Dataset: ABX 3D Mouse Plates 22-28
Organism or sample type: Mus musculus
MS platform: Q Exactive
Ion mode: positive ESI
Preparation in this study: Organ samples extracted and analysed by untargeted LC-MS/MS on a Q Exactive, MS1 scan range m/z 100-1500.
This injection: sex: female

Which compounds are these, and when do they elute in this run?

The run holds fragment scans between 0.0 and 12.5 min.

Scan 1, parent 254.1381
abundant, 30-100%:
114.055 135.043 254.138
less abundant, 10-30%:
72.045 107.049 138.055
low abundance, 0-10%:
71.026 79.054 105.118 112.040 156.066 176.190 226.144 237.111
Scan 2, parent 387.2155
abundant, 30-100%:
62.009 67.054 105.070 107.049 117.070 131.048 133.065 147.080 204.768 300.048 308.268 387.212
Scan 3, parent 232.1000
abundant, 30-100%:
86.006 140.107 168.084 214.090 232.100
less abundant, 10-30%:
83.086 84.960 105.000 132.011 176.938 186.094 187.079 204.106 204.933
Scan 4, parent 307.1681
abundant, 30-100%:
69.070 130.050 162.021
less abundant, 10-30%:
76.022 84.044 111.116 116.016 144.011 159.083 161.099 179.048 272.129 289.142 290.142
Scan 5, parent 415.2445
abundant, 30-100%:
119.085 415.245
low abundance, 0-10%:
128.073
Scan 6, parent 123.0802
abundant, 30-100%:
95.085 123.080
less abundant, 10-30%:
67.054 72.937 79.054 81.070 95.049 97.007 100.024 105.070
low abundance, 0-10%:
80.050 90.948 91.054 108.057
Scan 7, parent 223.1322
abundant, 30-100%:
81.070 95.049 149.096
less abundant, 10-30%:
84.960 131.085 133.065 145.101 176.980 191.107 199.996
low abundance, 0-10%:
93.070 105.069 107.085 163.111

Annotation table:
1 (254.1381): The ion is C13H20NO4+. Eluted at 3.3 min.
Fragment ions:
  72.045: C3H6NO+
  79.054: C6H7+
  107.049: C7H7O+
  112.040: C5H6NO2+
  114.055: C5H8NO2+
  135.043: C8H7O2+
  138.055: C7H8NO2+
  156.066: C7H10NO3+
  226.144: C12H20NO3+
  254.138: precursor
2 (387.2155): The ion is C23H31O5+. Eluted at 4.6 min.
Fragment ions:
  67.054: C5H7+
  105.070: C8H9+
  107.049: C7H7O+
  117.070: C9H9+
  131.048: C9H7O+
  133.065: C9H9O+
  147.080: C10H11O+
  387.212: precursor
3 (232.1000): Tentative composition C10H18NO3S+. Eluted at 3.5 min.
Candidates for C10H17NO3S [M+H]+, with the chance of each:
  0.17 CCCCCC(=O)C1NC(C(=O)O)CS1 (in silico)
  0.83 something else
Fragment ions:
  83.086: C6H11+
  86.006: C3H4NS+
  105.000: C3H5O2S+
  132.011: C4H6NO2S+
  140.107: C8H14NO+
  168.084: C9H14NS+
  186.094: C9H16NOS+
  187.079: C9H15O2S+
  204.106: C9H18NO2S+
  214.090: C10H16NO2S+
  232.100: precursor
4 (307.1681): Ion C13H27N2O4S+, likely [M+H]+ of C13H26N2O4S; structure open. Eluted at 3.1 min.
Candidates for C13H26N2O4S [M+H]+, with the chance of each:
  0.12 CCCCCCC(O)CSCC(N)C(=O)NCC(=O)O (in silico)
  0.88 something else
Fragment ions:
  69.070: C5H9+
  76.022: C2H6NS+
  84.044: C4H6NO+
  111.116: C8H15+
  116.016: C4H6NOS+
  130.050: C5H8NO3+
  144.011: C5H6NO2S+
  159.083: C8H15OS+
  161.099: C8H17OS+
  162.021: C5H8NO3S+
  179.048: C5H11N2O3S+
  290.142: C13H24NO4S+
5 (415.2445): The ion is C23H36NaO5+. Another ion of the same compound would help confirm this. Eluted at 5.7 min.
Fragment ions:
  119.085: C9H11+
  415.245: precursor
6 (123.0802): The ion is C8H11O+. Eluted at 3.7 min.
Fragment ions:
  67.054: C5H7+
  79.054: C6H7+
  81.070: C6H9+
  91.054: C7H7+
  95.049: C6H7O+
  95.085: C7H11+
  105.070: C8H9+
  108.057: C7H8O+•
  123.080: precursor
7 (223.1322): The ion is C13H19O3+. Eluted at 4.9 min.
Fragment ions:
  81.070: C6H9+
  93.070: C7H9+
  95.049: C6H7O+
  105.069: C8H9+
  107.085: C8H11+
  131.085: C10H11+
  133.065: C9H9O+
  145.101: C11H13+
  149.096: C10H13O+
  163.111: C11H15O+
  191.107: C12H15O2+
